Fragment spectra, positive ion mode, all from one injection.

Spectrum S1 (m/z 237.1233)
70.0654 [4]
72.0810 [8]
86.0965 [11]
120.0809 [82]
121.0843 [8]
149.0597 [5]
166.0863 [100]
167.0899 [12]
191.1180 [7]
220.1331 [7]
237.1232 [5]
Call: C12H17N2O3+; most likely C12H16N2O3 as [M+H]+. No structure assigned. Confidence 1.00. Eluted at 72 s.
Peaks:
  m/z 237.1232 C12H17N2O3+ (precursor)
  m/z 191.1180 C11H15N2O+
  m/z 166.0863 C9H12NO2+
  m/z 149.0597 C9H9O2+
  m/z 120.0809 C8H10N+
  m/z 86.0965 C5H12N+
  m/z 72.0810 C4H10N+
  m/z 70.0654 C4H8N+
Chance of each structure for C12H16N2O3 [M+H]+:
  Ala-phe, CC(N)C(=O)NC(Cc1ccccc1)C(=O)O, p=0.26
  beta-Ala-Phe, NCCC(=O)NC(Cc1ccccc1)C(=O)O, p=0.05
  2-[[2-(methylamino)acetyl]amino]-3-phenylpropanoic acid, CNCC(=O)NC(Cc1ccccc1)C(=O)O (in silico), p=0.03
  not listed, p=0.66

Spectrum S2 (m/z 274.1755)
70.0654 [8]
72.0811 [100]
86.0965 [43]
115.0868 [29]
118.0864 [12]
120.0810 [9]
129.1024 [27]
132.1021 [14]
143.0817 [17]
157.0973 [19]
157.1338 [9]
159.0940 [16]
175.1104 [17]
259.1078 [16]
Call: C12H24N3O4+; most likely C12H23N3O4 as [M+H]+. No structure assigned. Confidence 0.97. Eluted at 73 s.
Peaks:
  m/z 175.1104 C10H13N3+•
  m/z 157.1338 C8H17N2O+
  m/z 157.0973 C7H13N2O2+
  m/z 143.0817 C6H11N2O2+
  m/z 132.1021 C6H14NO2+
  m/z 129.1024 C6H13N2O+
  m/z 120.0810 C8H10N+
  m/z 118.0864 C5H12NO2+
  m/z 115.0868 C5H11N2O+
  m/z 86.0965 C5H12N+
  m/z 72.0811 C4H10N+
  m/z 70.0654 C4H8N+

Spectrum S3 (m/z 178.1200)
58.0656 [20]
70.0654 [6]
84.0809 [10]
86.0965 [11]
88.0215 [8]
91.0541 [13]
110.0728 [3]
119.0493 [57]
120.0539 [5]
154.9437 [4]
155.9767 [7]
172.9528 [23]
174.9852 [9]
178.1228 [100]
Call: C11H16NO+; most likely C11H15NO as [M+H]+. No structure assigned. Confidence 0.91. Eluted at 77 s.
Peaks:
  m/z 178.1228 C11H16NO+ (precursor)
  m/z 119.0493 C8H7O+
  m/z 91.0541 C7H7+
  m/z 86.0965 C5H12N+
  m/z 84.0809 C5H10N+
  m/z 70.0654 C4H8N+
  m/z 58.0656 C3H8N+

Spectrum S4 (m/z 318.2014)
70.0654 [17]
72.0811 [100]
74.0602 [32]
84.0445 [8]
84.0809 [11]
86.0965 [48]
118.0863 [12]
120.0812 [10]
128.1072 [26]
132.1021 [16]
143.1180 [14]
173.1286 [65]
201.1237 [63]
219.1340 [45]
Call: C14H28N3O5+; most likely C14H27N3O5 as [M+H]+. No structure assigned. Confidence 1.00. Eluted at 79 s.
Peaks:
  m/z 219.1340 C9H19N2O4+
  m/z 201.1237 C9H17N2O3+
  m/z 173.1286 C8H17N2O2+
  m/z 143.1180 C7H15N2O+
  m/z 132.1021 C6H14NO2+
  m/z 128.1072 C7H14NO+
  m/z 120.0812 C8H10N+
  m/z 118.0863 C5H12NO2+
  m/z 86.0965 C5H12N+
  m/z 84.0809 C5H10N+
  m/z 84.0445 C4H6NO+
  m/z 74.0602 C3H8NO+
  m/z 72.0811 C4H10N+
  m/z 70.0654 C4H8N+
Chance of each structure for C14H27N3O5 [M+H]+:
  Val-Thr-Val, CC(C)C(N)C(=O)NC(C(=O)NC(C(=O)O)C(C)C)C(C)O, p=0.26
  not listed, p=0.74

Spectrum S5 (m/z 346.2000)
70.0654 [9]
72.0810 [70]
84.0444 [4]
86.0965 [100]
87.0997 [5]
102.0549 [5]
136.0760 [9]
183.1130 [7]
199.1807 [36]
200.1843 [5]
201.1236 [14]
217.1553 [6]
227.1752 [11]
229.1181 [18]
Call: C15H28N3O6+; most likely C15H27N3O6 as [M+H]+. No structure assigned. Confidence 0.97. Eluted at 79 s.
Peaks:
  m/z 229.1181 C10H17N2O4+
  m/z 227.1752 C12H23N2O2+
  m/z 217.1553 C10H21N2O3+
  m/z 201.1236 C9H17N2O3+
  m/z 199.1807 C11H23N2O+
  m/z 183.1130 C9H15N2O2+
  m/z 136.0760 C8H10NO+
  m/z 102.0549 C4H8NO2+
  m/z 86.0965 C5H12N+
  m/z 84.0444 C4H6NO+
  m/z 72.0810 C4H10N+
  m/z 70.0654 C4H8N+

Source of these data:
Sample origin: Mus musculus
Acquired on: Q Exactive
Sample: treatment: intermittent hypoxia and hypercapnia; method: RPLC positive mode Q Exactive; time: age 13.5 weeks; medium: high-fat diet; genotype: Ldlr knockout; health: obstructive sleep apnea model; material: feces
Dataset: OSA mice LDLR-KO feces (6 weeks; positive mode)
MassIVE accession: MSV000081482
